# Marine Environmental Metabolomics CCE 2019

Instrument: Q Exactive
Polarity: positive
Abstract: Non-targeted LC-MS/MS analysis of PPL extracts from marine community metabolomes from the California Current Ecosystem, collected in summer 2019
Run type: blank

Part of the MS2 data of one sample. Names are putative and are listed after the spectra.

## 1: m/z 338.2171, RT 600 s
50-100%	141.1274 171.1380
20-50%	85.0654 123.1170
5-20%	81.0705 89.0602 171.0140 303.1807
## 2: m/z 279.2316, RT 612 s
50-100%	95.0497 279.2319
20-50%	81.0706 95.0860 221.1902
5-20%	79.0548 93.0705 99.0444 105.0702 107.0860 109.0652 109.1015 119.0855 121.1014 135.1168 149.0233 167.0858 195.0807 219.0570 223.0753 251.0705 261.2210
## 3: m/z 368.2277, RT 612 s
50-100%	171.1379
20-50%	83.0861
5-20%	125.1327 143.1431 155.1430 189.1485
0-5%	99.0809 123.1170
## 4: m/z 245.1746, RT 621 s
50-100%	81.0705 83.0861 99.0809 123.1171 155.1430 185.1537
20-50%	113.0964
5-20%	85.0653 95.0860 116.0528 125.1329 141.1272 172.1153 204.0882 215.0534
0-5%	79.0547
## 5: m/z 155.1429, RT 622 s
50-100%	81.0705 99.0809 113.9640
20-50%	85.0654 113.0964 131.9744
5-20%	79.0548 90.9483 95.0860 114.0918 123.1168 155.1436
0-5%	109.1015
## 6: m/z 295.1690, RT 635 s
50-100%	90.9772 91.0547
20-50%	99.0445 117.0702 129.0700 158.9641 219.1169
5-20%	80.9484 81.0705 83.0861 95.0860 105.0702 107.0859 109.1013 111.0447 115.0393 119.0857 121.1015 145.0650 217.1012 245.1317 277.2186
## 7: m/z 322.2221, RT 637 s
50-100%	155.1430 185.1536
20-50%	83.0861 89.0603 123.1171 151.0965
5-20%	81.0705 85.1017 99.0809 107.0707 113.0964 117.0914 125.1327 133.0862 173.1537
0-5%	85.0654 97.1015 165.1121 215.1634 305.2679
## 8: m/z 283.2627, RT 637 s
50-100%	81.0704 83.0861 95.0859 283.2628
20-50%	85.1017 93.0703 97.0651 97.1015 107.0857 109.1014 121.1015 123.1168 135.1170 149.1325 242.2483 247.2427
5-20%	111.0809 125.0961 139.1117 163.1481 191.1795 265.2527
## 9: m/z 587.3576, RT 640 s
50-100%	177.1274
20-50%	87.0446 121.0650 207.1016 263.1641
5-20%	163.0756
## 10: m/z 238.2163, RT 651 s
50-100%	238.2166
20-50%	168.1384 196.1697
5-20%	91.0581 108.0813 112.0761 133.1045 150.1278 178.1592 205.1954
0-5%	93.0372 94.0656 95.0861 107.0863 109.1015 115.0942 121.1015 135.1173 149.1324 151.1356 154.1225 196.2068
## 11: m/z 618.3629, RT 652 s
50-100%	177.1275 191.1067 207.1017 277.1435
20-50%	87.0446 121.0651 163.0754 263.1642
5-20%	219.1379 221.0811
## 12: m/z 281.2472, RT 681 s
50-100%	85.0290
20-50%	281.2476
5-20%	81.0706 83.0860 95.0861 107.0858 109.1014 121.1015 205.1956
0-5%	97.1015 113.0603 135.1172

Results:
1 (338.2171): C15H32NO7+; most likely C15H28O7 as [M+NH4]+. No structure assigned.
Peak formulas, by exact mass: m/z 81.0705 C6H9+ | m/z 85.0654 C5H9O+ | m/z 89.0602 C4H9O2+ | m/z 123.1170 C9H15+ | m/z 141.1274 C9H17O+ | m/z 171.1380 C10H19O2+ | m/z 303.1807 C15H27O6+ loss of H2O + NH3
2 (279.2316): The ion is C18H31O2+.
Peak formulas, by exact mass: m/z 79.0548 C6H7+ | m/z 81.0706 C6H9+ | m/z 93.0705 C7H9+ | m/z 95.0497 C6H7O+ | m/z 95.0860 C7H11+ | m/z 99.0444 C5H7O2+ | m/z 105.0702 C8H9+ | m/z 107.0860 C8H11+ | m/z 109.0652 C7H9O+ | m/z 109.1015 C8H13+ | m/z 119.0855 C9H11+ | m/z 121.1014 C9H13+ | m/z 135.1168 C10H15+ | m/z 221.1902 C15H25O+ loss of C3H6O | m/z 261.2210 C18H29O+ loss of H2O | m/z 279.2319 C18H31O2+ precursor
3 (368.2277): C16H34NO8+; most likely C16H30O8 as [M+NH4]+. No structure assigned.
Peak formulas, by exact mass: m/z 83.0861 C6H11+ | m/z 99.0809 C6H11O+ | m/z 123.1170 C9H15+ | m/z 125.1327 C9H17+ | m/z 143.1431 C9H19O+ | m/z 155.1430 C10H19O+ | m/z 171.1379 C10H19O2+ | m/z 189.1485 C10H21O3+
4 (245.1746): The ion is C13H25O4+.
Candidates for C13H24O4 [M+H]+, with the chance of each: 1,4-Nonanediol diacetate, CCCCCC(CCCOC(C)=O)OC(C)=O 23% | acetyloxymethyl decanoate, CCCCCCCCCC(=O)OCOC(C)=O 3% | something else 74%
Peak formulas, by exact mass: m/z 79.0547 C6H7+ | m/z 81.0705 C6H9+ | m/z 83.0861 C6H11+ | m/z 85.0653 C5H9O+ | m/z 95.0860 C7H11+ | m/z 99.0809 C6H11O+ | m/z 113.0964 C7H13O+ | m/z 123.1171 C9H15+ | m/z 125.1329 C9H17+ | m/z 141.1272 C9H17O+ | m/z 155.1430 C10H19O+ loss of C3H6O3 | m/z 185.1537 C11H21O2+ loss of C2H4O2
5 (155.1429): C10H19O+; most likely C10H18O as [M+H]+. No structure assigned.
Peak formulas, by exact mass: m/z 79.0548 C6H7+ loss of C4H12O | m/z 81.0705 C6H9+ loss of C4H10O | m/z 85.0654 C5H9O+ loss of C5H10 | m/z 95.0860 C7H11+ loss of C3H8O | m/z 99.0809 C6H11O+ loss of C4H8 | m/z 109.1015 C8H13+ loss of C2H6O | m/z 113.0964 C7H13O+ loss of C3H6 | m/z 123.1168 C9H15+ loss of CH4O | m/z 155.1436 C10H19O+ precursor
6 (295.1690): The ion is C20H23O2+.
Peak formulas, by exact mass: m/z 81.0705 C6H9+ | m/z 83.0861 C6H11+ | m/z 91.0547 C7H7+ | m/z 95.0860 C7H11+ | m/z 99.0445 C5H7O2+ | m/z 105.0702 C8H9+ | m/z 107.0859 C8H11+ | m/z 109.1013 C8H13+ | m/z 111.0447 C6H7O2+ | m/z 117.0702 C9H9+ | m/z 119.0857 C9H11+ | m/z 121.1015 C9H13+ | m/z 129.0700 C10H9+ | m/z 145.0650 C10H9O+ | m/z 217.1012 C17H13+ loss of C3H10O2 | m/z 219.1169 C17H15+ loss of C3H8O2
7 (322.2221): C15H32NO6+; most likely C15H28O6 as [M+NH4]+. No structure assigned.
Candidates for C15H28O6 [M+NH4]+, with the chance of each: 9-(acetyloxymethoxy)nonoxymethyl acetate, CC(=O)OCOCCCCCCCCCOCOC(C)=O 16% | something else 84%
Peak formulas, by exact mass: m/z 81.0705 C6H9+ | m/z 83.0861 C6H11+ | m/z 85.0654 C5H9O+ | m/z 85.1017 C6H13+ | m/z 89.0603 C4H9O2+ | m/z 97.1015 C7H13+ | m/z 99.0809 C6H11O+ | m/z 107.0707 C4H11O3+ | m/z 113.0964 C7H13O+ | m/z 117.0914 C6H13O2+ | m/z 123.1171 C9H15+ | m/z 125.1327 C9H17+ | m/z 133.0862 C6H13O3+ | m/z 151.0965 C6H15O4+ | m/z 155.1430 C10H19O+ | m/z 165.1121 C7H17O4+ | m/z 173.1537 C10H21O2+ | m/z 185.1536 C11H21O2+
8 (283.2627): [M+H]+ of C18H34O2. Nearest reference: FA 18:1; the fit is partial. The chain is known only by its carbons and double bonds. Class: fatty acid.
Peak formulas, by exact mass: m/z 81.0704 C6H9+ | m/z 83.0861 C6H11+ | m/z 85.1017 C6H13+ | m/z 93.0703 C7H9+ | m/z 95.0859 C7H11+ | m/z 97.0651 C6H9O+ | m/z 97.1015 C7H13+ | m/z 107.0857 C8H11+ | m/z 109.1014 C8H13+ | m/z 111.0809 C7H11O+ | m/z 121.1015 C9H13+ | m/z 123.1168 C9H15+ | m/z 125.0961 C8H13O+ | m/z 135.1170 C10H15+ | m/z 139.1117 C9H15O+ | m/z 149.1325 C11H17+ | m/z 247.2427 C18H31+ loss of 2 H2O | m/z 265.2527 C18H33O+ loss of H2O | m/z 283.2628 C18H35O2+ precursor
9 (587.3576): Level 2: C34H50O8 | [M+H]+ | C(Cc1cc(C)c(O)c(C(C)(C)C)c1)C(=O)OCCOCCOCCOC(=O)CCc1cc(C)c(O)c(C(C)(C)C)c1.
Peak formulas, by exact mass: m/z 87.0446 C4H7O2+ | m/z 121.0650 C8H9O+ | m/z 163.0756 C10H11O2+ | m/z 177.1274 C12H17O+ (*Cc1cc(C)c(O)c(C(C)(C)C)c1) | m/z 207.1016 C12H15O3+ | m/z 263.1641 C16H23O3+ (*CCOC(=O)CCc1cc(C)c(O)c(C(C)(C)C)c1)
10 (238.2163): C15H28NO+; most likely C15H27NO as [M+H]+. No structure assigned.
Peak formulas, by exact mass: m/z 94.0656 C6H8N+ | m/z 95.0861 C7H11+ | m/z 107.0863 C8H11+ | m/z 108.0813 C7H10N+ | m/z 109.1015 C8H13+ | m/z 112.0761 C6H10NO+ | m/z 121.1015 C9H13+ | m/z 135.1173 C10H15+ | m/z 149.1324 C11H17+ loss of C4H11NO | m/z 150.1278 C10H16N+ loss of C5H12O | m/z 154.1225 C9H16NO+ loss of C6H12 | m/z 168.1384 C10H18NO+ loss of C5H10 | m/z 178.1592 C12H20N+ loss of C3H8O | m/z 196.1697 C12H22NO+ loss of C3H6 | m/z 196.2068 C13H26N+ loss of C2H2O | m/z 238.2166 C15H28NO+ precursor
11 (618.3629): C34H52NO9+; most likely C34H48O9 as [M+NH4]+. No structure assigned.
Peak formulas, by exact mass: m/z 87.0446 C4H7O2+ | m/z 121.0651 C8H9O+ | m/z 163.0754 C10H11O2+ | m/z 177.1275 C12H17O+ | m/z 191.1067 C12H15O2+ | m/z 207.1017 C12H15O3+ | m/z 219.1379 C14H19O2+ | m/z 221.0811 C12H13O4+ | m/z 263.1642 C16H23O3+ | m/z 277.1435 C16H21O4+
12 (281.2472): The ion is C18H33O2+.
Peak formulas, by exact mass: m/z 81.0706 C6H9+ | m/z 83.0860 C6H11+ | m/z 85.0290 C4H5O2+ | m/z 95.0861 C7H11+ | m/z 97.1015 C7H13+ | m/z 107.0858 C8H11+ | m/z 109.1014 C8H13+ | m/z 113.0603 C6H9O2+ | m/z 121.1015 C9H13+ | m/z 135.1172 C10H15+ | m/z 205.1956 C15H25+ loss of C3H8O2 | m/z 281.2476 C18H33O2+ precursor
